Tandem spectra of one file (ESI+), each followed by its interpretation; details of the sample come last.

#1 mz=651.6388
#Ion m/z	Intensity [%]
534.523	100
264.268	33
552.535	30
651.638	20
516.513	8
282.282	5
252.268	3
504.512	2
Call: Lipid Cer 41:2;O2 (C41H79NO3, [M+NH4]+); chains and positions are not fixed. Confidence 0.91. Retention 433 s.
Assigned peaks: 264.268 C18H34N+ | 534.523 C35H68NO2+ | 552.535 C35H70NO3+ (loss of C6H13N) | 651.638 C41H83N2O3+ (precursor)

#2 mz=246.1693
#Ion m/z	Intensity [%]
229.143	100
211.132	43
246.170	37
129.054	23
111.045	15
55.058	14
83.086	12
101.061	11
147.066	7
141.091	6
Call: Ion C12H24NO4+, likely [M+NH4]+ of C12H20O4; structure open. Confidence 0.96. Retention 1073 s.
Ranked candidates for C12H20O4 [M+NH4]+: 1,8-dioxacyclotetradecane-2,7-dione, O=C1CCCCC(=O)OCCCCCCO1, p=0.26 | C=CCCCCOC(=O)CCCCC(=O)O (in silico), p=0.05 | 2-methyl-1,7-dioxacyclotridecane-8,13-dione, CC1CCCCOC(=O)CCCCC(=O)O1, p=0.04 | 3-methyl-1,7-dioxacyclotridecane-8,13-dione, CC1CCCOC(=O)CCCCC(=O)OC1, p=0.04 | something else, p=0.61
Assigned peaks: 83.086 C6H11+ | 129.054 C6H9O3+ | 141.091 C8H13O2+ | 211.132 C12H19O3+ (loss of H2O + NH3) | 229.143 C12H21O4+ (loss of NH3) | 246.170 C12H24NO4+ (precursor)

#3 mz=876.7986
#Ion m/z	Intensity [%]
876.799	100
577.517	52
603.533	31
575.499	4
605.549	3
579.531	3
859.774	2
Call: Level 3: TG 52:2 | C55H102O6 | [M+NH4]+. Retention 641 s.
Assigned peaks: 577.517 C37H69O4+ | 579.531 C37H71O4+ | 603.533 C39H71O4+ | 605.549 C39H73O4+ | 876.799 C55H106NO6+ (precursor)

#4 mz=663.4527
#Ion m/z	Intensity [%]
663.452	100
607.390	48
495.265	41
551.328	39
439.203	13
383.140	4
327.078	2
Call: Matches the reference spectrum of Tris(2,4-di-tert-butylphenyl)phosphate. Formula C42H63O4P, ion [M+H]+, structure CC(C)(C)c1ccc(OP(=O)(Oc2ccc(C(C)(C)C)cc2C(C)(C)C)Oc2ccc(C(C)(C)C)cc2C(C)(C)C)c(C(C)(C)C)c1. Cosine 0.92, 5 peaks. Retention 460 s.
Assigned peaks: 383.140 C22H24O4P+ | 439.203 C26H32O4P+ | 495.265 C30H40O4P+ | 551.328 C34H48O4P+ | 607.390 C38H56O4P+ (loss of C4H8) | 663.452 C42H64O4P+ (precursor)

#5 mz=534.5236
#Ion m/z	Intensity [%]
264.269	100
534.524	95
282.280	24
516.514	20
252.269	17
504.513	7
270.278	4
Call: Composition C35H68NO2+; not identified further. Confidence 1.00. Retention 429 s.
Assigned peaks: 252.269 C17H34N+ | 264.269 C18H34N+ | 270.278 C17H36NO+ | 282.280 C18H36NO+ | 504.513 C34H66NO+ (loss of CH2O) | 516.514 C35H66NO+ (loss of H2O) | 534.524 C35H68NO2+ (precursor)

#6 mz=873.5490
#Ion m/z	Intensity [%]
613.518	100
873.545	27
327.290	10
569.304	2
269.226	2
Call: Lipid PI 37:4 (C46H81O13P, [M+H]+); chains and positions are not fixed. Confidence 1.00. Retention 338 s.
Assigned peaks: 327.290 C20H39O3+ | 613.518 C40H69O4+ | 873.545 C46H82O13P+ (precursor)

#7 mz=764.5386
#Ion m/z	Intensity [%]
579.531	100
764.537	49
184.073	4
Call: Level 3: PS 34:0 | C40H78NO10P | [M+H]+. Retention 446 s.

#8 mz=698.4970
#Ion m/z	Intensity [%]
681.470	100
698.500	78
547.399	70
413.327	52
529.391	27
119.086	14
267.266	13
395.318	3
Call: Tentative composition C42H68NO7+. Confidence 0.64. Retention 355 s.
Assigned peaks: 119.086 C9H11+ | 413.327 C24H45O5+ | 529.391 C33H53O5+ | 547.399 C33H55O6+ | 681.470 C42H65O7+ (loss of NH3) | 698.500 C42H68NO7+ (precursor)

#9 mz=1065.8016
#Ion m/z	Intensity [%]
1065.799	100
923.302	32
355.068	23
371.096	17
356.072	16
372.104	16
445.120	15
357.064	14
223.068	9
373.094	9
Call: Unknown. Retention 630 s.

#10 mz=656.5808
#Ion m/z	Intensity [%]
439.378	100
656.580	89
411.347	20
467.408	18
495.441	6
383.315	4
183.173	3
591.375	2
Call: Lipid: TG 36:0 (C39H74O6, [M+NH4]+). Retention 524 s.
Assigned peaks: 411.347 C25H47O4+ | 439.378 C27H51O4+ | 467.408 C29H55O4+ | 495.441 C31H59O4+ | 656.580 C39H78NO6+ (precursor)

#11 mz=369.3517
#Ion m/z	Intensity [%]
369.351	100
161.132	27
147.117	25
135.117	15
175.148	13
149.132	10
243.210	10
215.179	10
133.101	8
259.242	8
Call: Composition C27H45+; not identified further. Confidence 1.00. Retention 672 s.
Assigned peaks: 133.101 C10H13+ | 135.117 C10H15+ | 147.117 C11H15+ | 149.132 C11H17+ | 161.132 C12H17+ | 175.148 C13H19+ | 215.179 C16H23+ | 243.210 C18H27+ | 259.242 C19H31+ | 369.351 C27H45+ (precursor)

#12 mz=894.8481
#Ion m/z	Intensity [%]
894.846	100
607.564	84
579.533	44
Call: Ion C56H112NO6+, likely [M+NH4]+ of C56H108O6; structure open. Confidence 0.99. Retention 671 s.
Assigned peaks: 579.533 C37H71O4+ | 607.564 C39H75O4+ | 894.846 C56H112NO6+ (precursor)

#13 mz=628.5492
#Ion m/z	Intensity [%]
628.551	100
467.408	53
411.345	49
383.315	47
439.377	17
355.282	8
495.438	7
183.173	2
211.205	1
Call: Lipid: TG 34:0 (C37H70O6, [M+NH4]+). Retention 500 s.
Assigned peaks: 183.173 C12H23O+ | 383.315 C23H43O4+ | 411.345 C25H47O4+ | 439.377 C27H51O4+ | 467.408 C29H55O4+ | 495.438 C31H59O4+ | 628.551 C37H74NO6+ (precursor)

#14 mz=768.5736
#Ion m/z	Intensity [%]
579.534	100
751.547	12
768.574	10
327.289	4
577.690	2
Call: PG 34:0, C40H79O10P, [M+NH4]+; phosphatidylglycerol (or its isomer BMP) by its class-specific fragments. Only the total of carbons and double bonds is known. Retention 382 s.
Assigned peaks: 327.289 C20H39O3+ | 579.534 C37H71O4+ | 751.547 C40H80O10P+ (loss of NH3) | 768.574 C40H83NO10P+ (precursor)

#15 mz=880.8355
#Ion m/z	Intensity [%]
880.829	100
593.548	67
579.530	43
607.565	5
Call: Ion C55H110NO6+, likely [M+NH4]+ of C55H106O6; structure open. Confidence 1.00. Retention 665 s.
Assigned peaks: 593.548 C38H73O4+ | 607.565 C39H75O4+ | 880.829 C55H110NO6+ (precursor)

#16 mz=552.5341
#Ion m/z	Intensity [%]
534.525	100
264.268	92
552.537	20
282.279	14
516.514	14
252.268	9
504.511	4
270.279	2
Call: [M+H]+ of Cer 18:1;O2/17:0, C35H69NO3 (rule-based lipid annotation). Retention 427 s.
Assigned peaks: 252.268 C17H34N+ | 264.268 C18H34N+ | 282.279 C18H36NO+ | 516.514 C35H66NO+ (loss of 2 H2O) | 534.525 C35H68NO2+ (loss of H2O) | 552.537 C35H70NO3+ (precursor)

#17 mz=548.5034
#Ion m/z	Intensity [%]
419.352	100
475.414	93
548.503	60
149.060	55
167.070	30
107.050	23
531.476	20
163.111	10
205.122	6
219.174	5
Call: Composition C35H66NO3+; not identified further. Confidence 1.00. Retention 492 s.
Assigned peaks: 107.050 C7H7O+ | 149.060 C9H9O2+ | 163.111 C11H15O+ | 167.070 C9H11O3+ | 205.122 C13H17O2+ | 219.174 C15H23O+ | 419.352 C27H47O3+ | 475.414 C31H55O3+ (loss of C4H11N) | 531.476 C35H63O3+ (loss of NH3) | 548.503 C35H66NO3+ (precursor)

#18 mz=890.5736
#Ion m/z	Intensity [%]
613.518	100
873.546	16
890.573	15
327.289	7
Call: Ion C46H85NO13P+, likely [M+NH4]+ of C46H81O13P; structure open. Likely class: Glycerophospholipids. Confidence 0.99. Retention 336 s.
Assigned peaks: 327.289 C20H39O3+ | 613.518 C40H69O4+ | 873.546 C46H82O13P+ (loss of NH3) | 890.573 C46H85NO13P+ (precursor)

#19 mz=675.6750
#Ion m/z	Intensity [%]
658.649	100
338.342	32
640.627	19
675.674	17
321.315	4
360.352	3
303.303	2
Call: Precursor ion composition C44H87N2O2+; no structure assigned. Retention 592 s.
Assigned peaks: 321.315 C22H41O+ | 338.342 C22H44NO+ | 658.649 C44H84NO2+ (loss of NH3) | 675.674 C44H87N2O2+ (precursor)

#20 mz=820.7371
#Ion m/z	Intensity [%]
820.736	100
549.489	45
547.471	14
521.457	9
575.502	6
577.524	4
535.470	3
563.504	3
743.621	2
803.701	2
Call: [M+NH4]+ of TG 48:2, C51H94O6 (rule-based lipid annotation). Retention 613 s.
Assigned peaks: 521.457 C33H61O4+ | 535.470 C34H63O4+ | 547.471 C35H63O4+ | 549.489 C35H65O4+ | 563.504 C36H67O4+ | 575.502 C37H67O4+ | 820.736 C51H98NO6+ (precursor)

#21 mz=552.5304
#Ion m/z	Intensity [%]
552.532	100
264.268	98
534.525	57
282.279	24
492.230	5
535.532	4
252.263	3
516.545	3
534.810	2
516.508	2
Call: Ion C35H70NO3+, likely [M+H]+ of C35H69NO3; structure open. Confidence 0.97. Retention 472 s.
Assigned peaks: 264.268 C18H34N+ | 282.279 C18H36NO+ | 534.525 C35H68NO2+ (loss of H2O) | 552.532 C35H70NO3+ (precursor)

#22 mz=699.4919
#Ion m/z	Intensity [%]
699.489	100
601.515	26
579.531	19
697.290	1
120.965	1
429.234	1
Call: Ion C37H73NaO8P+, likely [M+Na]+ of C37H73O8P; structure open. Confidence 0.99. Retention 415 s.
Assigned peaks: 579.531 C35H72NaO4+ | 601.515 C37H70NaO4+ (loss of H3PO4) | 699.489 C37H73NaO8P+ (precursor)

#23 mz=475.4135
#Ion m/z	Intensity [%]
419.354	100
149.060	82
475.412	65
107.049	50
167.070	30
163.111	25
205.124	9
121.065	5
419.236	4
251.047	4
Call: Composition C31H55O3+; not identified further. Confidence 1.00. Retention 495 s.
Assigned peaks: 107.049 C7H7O+ | 121.065 C8H9O+ | 149.060 C9H9O2+ | 163.111 C11H15O+ | 167.070 C9H11O3+ | 419.354 C27H47O3+ (loss of C4H8) | 475.412 C31H55O3+ (precursor)

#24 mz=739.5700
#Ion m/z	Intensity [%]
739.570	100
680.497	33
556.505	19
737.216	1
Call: Ion C40H81N2NaO6P+, likely [M+Na]+ of C40H81N2O6P; structure open. Confidence 0.96. Retention 367 s.
Assigned peaks: 680.497 C37H72NNaO6P+ (loss of C3H9N) | 739.570 C40H81N2NaO6P+ (precursor)

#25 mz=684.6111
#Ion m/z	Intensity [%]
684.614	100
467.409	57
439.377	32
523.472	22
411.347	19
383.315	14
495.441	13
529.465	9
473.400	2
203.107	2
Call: Level 3: TG 38:0 | C41H78O6 | [M+NH4]+. Retention 551 s.
Assigned peaks: 383.315 C23H43O4+ | 411.347 C25H47O4+ | 439.377 C27H51O4+ | 467.409 C29H55O4+ | 495.441 C31H59O4+ | 523.472 C33H63O4+ | 684.614 C41H82NO6+ (precursor)

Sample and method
Organism listed for the study: Homo sapiens
Title: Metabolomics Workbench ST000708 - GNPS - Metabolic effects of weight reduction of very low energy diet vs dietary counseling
